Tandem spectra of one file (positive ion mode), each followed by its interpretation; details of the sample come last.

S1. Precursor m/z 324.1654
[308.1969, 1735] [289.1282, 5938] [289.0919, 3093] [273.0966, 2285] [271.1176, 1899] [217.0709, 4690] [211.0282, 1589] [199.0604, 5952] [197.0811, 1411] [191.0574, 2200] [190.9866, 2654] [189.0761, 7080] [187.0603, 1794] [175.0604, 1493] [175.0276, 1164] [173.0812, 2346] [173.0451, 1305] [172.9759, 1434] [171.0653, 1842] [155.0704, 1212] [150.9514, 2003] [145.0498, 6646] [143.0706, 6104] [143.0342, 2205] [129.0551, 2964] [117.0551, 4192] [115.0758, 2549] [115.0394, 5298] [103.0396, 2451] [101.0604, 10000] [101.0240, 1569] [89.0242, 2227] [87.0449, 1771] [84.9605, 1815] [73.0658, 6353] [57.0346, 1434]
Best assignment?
Main product ions: 189.0761 C8H13O5+, 101.0604 C5H9O2+. Composition C13H26NO8+; not identified further. Confidence 0.91. It comes off at 153 s.

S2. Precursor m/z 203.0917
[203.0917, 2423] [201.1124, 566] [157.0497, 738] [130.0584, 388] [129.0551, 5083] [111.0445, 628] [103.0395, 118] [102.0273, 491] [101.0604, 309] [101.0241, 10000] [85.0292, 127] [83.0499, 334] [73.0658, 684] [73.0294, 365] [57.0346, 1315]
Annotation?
Assigned ions: 157.0497 C7H9O4+, 129.0551 C6H9O3+, 101.0241 C4H5O3+, 57.0346 C3H5O+. Composition C9H15O5+; not identified further. Confidence 0.99. It comes off at 164 s.

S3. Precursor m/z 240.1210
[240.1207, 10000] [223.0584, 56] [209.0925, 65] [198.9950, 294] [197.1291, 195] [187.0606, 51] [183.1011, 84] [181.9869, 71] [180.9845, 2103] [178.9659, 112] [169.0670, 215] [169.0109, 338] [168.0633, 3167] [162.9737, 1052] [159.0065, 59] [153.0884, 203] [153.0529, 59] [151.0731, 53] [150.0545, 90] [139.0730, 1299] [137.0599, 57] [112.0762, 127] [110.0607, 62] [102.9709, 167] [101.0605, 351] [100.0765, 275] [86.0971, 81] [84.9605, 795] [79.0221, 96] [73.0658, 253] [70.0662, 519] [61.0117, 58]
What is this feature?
Likely formula C10H19NO4 ([M+Na]+, ion C10H19NNaO4+). Another ion of the same compound would help confirm this. Confidence 0.92. It comes off at 137 s.

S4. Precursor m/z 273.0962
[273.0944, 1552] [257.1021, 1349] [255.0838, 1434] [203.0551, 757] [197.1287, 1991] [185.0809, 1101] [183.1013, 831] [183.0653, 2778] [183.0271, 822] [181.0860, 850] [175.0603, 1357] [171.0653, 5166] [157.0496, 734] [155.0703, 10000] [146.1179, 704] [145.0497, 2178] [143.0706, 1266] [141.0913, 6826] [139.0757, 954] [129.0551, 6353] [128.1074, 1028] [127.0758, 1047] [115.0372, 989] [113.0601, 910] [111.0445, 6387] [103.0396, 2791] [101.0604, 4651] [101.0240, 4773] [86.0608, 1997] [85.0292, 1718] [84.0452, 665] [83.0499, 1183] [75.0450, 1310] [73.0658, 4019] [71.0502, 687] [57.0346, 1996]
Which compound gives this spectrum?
Tentative composition C12H17O7+. Another ion of the same compound would help confirm this. Confidence 0.87. It comes off at 148 s.

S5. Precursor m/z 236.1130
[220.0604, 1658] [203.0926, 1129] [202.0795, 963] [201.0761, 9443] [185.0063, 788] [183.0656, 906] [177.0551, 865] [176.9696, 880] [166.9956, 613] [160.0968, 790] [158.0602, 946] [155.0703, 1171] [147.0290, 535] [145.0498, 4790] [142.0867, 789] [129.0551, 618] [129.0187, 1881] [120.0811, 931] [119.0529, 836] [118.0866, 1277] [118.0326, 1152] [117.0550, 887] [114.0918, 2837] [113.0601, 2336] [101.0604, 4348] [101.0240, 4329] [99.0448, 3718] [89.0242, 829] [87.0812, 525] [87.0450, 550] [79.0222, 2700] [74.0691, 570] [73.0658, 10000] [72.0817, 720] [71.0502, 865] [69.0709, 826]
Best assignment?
Main product ions: 201.0761 C9H13O5+, 145.0498 C6H9O4+, 73.0658 C4H9O+. Composition C9H18NO6+; not identified further. Confidence 0.93. It comes off at 142 s.

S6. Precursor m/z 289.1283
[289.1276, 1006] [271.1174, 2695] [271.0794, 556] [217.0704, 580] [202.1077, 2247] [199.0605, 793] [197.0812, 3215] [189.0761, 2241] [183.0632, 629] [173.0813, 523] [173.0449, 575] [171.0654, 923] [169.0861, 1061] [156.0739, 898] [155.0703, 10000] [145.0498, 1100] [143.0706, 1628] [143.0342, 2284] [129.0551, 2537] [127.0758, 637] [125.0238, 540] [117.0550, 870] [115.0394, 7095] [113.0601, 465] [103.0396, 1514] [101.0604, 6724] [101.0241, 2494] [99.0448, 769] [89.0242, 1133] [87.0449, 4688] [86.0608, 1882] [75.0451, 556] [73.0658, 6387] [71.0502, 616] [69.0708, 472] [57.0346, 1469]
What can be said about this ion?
Main product ions: 155.0703 C8H11O3+, 115.0394 C5H7O3+. Tentative composition C13H21O7+. Confidence 0.75. It comes off at 165 s.

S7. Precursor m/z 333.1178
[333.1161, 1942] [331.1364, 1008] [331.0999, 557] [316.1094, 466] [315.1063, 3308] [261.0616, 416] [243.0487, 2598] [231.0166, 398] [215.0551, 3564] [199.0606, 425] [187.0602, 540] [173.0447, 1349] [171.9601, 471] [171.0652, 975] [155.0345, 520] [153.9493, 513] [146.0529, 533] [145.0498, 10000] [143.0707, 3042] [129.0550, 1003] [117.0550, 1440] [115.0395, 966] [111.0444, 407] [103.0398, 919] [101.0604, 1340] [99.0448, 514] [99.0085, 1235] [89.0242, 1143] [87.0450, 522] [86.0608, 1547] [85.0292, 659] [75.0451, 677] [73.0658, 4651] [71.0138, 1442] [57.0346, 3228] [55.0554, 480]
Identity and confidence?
Assigned ions: 145.0498 C6H9O4+, 73.0658 C4H9O+. Tentative composition C14H21O9+. Confidence 0.80. It comes off at 139 s.

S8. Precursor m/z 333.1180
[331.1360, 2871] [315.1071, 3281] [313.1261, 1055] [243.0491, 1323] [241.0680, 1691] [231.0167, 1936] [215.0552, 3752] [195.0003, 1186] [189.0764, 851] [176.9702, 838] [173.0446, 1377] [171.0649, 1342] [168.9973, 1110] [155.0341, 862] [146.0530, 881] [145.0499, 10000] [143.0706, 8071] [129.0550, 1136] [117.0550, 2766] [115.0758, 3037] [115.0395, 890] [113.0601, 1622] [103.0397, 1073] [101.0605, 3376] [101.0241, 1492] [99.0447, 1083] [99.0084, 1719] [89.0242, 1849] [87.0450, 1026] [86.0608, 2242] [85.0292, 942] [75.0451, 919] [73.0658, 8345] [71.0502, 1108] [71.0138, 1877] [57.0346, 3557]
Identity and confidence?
Peaks explained: 215.0552 C9H11O6+, 145.0499 C6H9O4+, 73.0658 C4H9O+, 57.0346 C3H5O+. Tentative composition C14H21O9+. Confidence 0.80. It comes off at 161 s.

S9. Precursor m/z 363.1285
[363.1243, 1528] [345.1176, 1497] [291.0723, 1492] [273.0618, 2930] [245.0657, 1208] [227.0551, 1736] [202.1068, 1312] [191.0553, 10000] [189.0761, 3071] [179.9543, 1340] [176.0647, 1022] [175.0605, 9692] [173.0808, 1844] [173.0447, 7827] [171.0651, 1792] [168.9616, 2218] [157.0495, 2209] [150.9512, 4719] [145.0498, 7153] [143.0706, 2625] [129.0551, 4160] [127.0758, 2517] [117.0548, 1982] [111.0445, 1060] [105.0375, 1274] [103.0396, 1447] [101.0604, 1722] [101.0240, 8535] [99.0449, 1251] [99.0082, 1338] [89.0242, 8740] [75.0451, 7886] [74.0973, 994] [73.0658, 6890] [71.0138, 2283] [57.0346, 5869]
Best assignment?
Tentative composition C15H23O10+. Another ion of the same compound would help confirm this. Confidence 0.65. It comes off at 147 s.

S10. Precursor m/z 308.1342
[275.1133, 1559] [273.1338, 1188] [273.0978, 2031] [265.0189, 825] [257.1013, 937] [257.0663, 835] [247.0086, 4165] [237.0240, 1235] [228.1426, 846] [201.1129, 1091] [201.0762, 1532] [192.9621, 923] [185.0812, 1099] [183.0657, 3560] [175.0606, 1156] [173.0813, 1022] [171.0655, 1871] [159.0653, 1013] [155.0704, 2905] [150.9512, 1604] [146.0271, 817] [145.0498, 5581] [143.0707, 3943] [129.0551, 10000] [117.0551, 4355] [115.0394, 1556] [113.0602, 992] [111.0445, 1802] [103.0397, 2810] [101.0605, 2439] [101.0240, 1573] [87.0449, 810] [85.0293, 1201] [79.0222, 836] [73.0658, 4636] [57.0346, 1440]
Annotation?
Peaks explained: 145.0498 C6H9O4+, 129.0551 C6H9O3+, 73.0658 C4H9O+. Likely formula C12H18O8 ([M+NH4]+, ion C12H22NO8+). Confidence 0.95. It comes off at 160 s.

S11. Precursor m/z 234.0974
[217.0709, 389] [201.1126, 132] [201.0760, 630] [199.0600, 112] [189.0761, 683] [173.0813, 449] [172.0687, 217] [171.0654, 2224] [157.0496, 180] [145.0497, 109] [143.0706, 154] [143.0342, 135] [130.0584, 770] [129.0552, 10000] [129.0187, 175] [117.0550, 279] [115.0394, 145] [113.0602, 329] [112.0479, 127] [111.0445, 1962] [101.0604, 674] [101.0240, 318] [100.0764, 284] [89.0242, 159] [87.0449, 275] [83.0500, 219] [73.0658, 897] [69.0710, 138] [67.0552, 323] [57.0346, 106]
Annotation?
Peaks explained: 171.0654 C8H11O4+, 129.0552 C6H9O3+. Likely formula C9H12O6 ([M+NH4]+, ion C9H16NO6+). Confidence 0.91. It comes off at 163 s.

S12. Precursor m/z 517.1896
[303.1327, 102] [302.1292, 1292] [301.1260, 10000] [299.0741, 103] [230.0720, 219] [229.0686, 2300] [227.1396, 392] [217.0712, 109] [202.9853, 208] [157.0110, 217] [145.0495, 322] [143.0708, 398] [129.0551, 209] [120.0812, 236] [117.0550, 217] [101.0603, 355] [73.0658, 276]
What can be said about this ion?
Not annotated. It comes off at 167 s.

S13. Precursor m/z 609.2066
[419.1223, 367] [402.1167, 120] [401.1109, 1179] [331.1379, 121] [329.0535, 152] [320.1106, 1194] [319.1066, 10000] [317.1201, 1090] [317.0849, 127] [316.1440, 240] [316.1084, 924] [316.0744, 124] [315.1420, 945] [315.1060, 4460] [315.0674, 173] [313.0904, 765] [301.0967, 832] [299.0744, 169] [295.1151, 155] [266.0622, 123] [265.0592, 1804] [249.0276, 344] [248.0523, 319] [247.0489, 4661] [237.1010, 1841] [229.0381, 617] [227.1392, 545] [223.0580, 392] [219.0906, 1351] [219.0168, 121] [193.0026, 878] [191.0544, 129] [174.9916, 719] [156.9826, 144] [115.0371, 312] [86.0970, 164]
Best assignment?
Unknown. It comes off at 147 s.

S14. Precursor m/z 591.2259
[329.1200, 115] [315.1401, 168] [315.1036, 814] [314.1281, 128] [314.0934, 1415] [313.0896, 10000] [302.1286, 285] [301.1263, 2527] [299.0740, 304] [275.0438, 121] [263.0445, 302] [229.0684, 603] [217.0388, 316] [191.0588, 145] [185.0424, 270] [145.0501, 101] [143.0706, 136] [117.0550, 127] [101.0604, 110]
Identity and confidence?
No confident match or formula. It comes off at 170 s.

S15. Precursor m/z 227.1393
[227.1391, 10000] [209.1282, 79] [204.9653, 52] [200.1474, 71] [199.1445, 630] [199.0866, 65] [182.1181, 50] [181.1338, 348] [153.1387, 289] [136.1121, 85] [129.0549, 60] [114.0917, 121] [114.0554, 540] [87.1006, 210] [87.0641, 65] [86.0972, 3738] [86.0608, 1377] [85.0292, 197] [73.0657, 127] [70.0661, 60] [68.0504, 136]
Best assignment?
Main product ions: 86.0972 C5H12N+, 86.0608 C4H8NO+. Composition C11H19N2O3+; not identified further. Confidence 1.00. It comes off at 164 s.

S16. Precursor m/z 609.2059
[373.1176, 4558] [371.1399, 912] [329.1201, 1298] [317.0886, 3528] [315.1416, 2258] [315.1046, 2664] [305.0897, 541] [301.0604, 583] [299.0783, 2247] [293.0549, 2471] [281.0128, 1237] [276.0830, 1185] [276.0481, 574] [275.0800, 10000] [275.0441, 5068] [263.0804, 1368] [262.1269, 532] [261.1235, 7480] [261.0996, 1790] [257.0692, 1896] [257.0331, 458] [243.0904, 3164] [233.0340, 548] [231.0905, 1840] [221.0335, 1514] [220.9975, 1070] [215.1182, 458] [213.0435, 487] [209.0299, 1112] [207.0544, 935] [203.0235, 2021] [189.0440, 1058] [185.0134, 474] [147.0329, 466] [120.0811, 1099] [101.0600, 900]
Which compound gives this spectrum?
No annotation. It comes off at 158 s.

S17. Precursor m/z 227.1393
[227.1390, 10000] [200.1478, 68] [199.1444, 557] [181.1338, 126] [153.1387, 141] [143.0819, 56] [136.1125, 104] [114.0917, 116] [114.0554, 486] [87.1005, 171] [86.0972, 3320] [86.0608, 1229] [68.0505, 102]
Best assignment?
Composition C11H19N2O3+; not identified further. Class: Carboxylic acids and derivatives. Confidence 1.00. It comes off at 154 s.

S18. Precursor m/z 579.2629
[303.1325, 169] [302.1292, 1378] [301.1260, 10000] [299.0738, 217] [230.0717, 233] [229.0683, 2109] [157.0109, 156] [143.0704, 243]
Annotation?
Unassigned. It comes off at 166 s.

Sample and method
Source: Fusarium fujikuroi
Mass spectrometer: Q Exactive
Study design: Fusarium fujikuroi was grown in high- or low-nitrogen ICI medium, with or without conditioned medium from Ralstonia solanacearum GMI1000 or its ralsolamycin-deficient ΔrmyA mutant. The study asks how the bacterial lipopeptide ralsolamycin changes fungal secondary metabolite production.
Medium: high-nitrogen ICI medium (60 mM NH4NO3)
Material: culture extract
Treatment: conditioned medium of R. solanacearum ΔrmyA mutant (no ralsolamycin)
Dataset: Fusarium
MassIVE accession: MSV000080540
